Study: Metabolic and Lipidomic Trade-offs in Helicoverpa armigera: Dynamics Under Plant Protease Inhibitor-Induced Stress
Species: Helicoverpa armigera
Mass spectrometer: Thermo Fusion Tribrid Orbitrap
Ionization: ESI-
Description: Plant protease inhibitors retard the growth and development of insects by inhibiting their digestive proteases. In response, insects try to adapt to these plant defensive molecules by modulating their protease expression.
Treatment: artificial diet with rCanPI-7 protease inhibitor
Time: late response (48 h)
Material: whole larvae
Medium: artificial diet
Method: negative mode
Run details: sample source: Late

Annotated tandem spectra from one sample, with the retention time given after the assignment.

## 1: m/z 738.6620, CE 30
692.657 : 1.00 C44H86NO4- (CH2O2 lost)
662.648 : 0.83 C43H84NO3- (C2H4O3 lost)
534.551 : 0.25
420.420 : 0.42 C28H54NO-
279.231 : 0.48
183.955 : 0.29
90.875 : 0.29
Which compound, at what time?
Composition C45H88NO6-; not identified further. Likely class: Sphingolipids. Confidence 0.98. tR 13.4 min.

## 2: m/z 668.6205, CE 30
650.193 : 0.05
622.616 : 1.00 C40H80NO3- (CH2O2 lost)
622.567 : 0.07
590.588 : 0.15 C39H76NO2- (C2H6O3 lost)
574.591 : 0.07 C39H76NO- (C2H6O4 lost)
540.194 : 0.05
519.874 : 0.05
392.389 : 0.19 C26H50NO-
349.347 : 0.07 C24H45O-
331.216 : 0.05
330.382 : 0.05
135.132 : 0.05
111.056 : 0.06
97.937 : 0.05
Identity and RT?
Composition C41H82NO5-; not identified further. Confidence 1.00. tR 13.3 min.

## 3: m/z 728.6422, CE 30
682.635 : 1.00 C42H84NO5- (CH2O2 lost)
637.217 : 0.04
591.940 : 0.04
464.314 : 0.09
460.333 : 0.04
441.945 : 0.05
438.395 : 0.14 C27H52NO3-
426.396 : 0.06 C26H52NO3-
383.353 : 0.25 C24H47O3-
281.249 : 0.87 C18H33O2-
279.233 : 0.26 C18H31O2-
253.218 : 0.04 C16H29O2-
231.758 : 0.05
152.041 : 0.05
145.844 : 0.04
92.032 : 0.05
91.099 : 0.04
89.024 : 0.05 C3H5O3-
Identity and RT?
Composition C43H86NO7-; not identified further. Likely class: Sphingolipids. Confidence 1.00. tR 13.2 min.

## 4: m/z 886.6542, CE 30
637.094 : 0.05
381.941 : 0.04
339.327 : 0.36 C22H43O2-
281.249 : 0.05 C18H33O2-
279.233 : 1.00 C18H31O2-
Annotation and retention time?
C49H93NO10P-; most likely C48H92NO8P as [M+HCOO]-. No structure assigned. Confidence 0.93. tR 14.1 min.

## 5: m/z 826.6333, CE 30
758.606 : 0.05 C43H85NO7P- (C4H4O lost)
367.358 : 0.19 C24H47O2-
281.249 : 0.32 C18H33O2-
279.233 : 1.00 C18H31O2-
Annotation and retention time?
C47H89NO8P-; most likely C47H90NO8P as [M-H]-. No structure assigned. Likely class: Glycerophospholipids. Confidence 0.97. tR 13.3 min.

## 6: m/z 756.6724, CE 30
710.669 : 1.00 C44H88NO5- (CH2O2 lost)
426.392 : 0.11
391.197 : 0.10
383.354 : 0.12 C24H47O3-
281.250 : 0.94 C18H33O2-
279.234 : 0.70 C18H31O2-
247.957 : 0.11
229.873 : 0.13
191.961 : 0.12
137.059 : 0.11
111.080 : 0.10
103.951 : 0.09
Which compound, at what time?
Composition C45H90NO7-; not identified further. Confidence 1.00. tR 13.6 min.

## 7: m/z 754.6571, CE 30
708.651 : 0.14 C44H86NO5- (CH2O2 lost)
492.347 : 0.09
279.233 : 1.00 C18H31O2-
What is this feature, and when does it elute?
Composition C45H88NO7-; not identified further. Likely class: Sphingolipids. Confidence 1.00. tR 13.1 min.
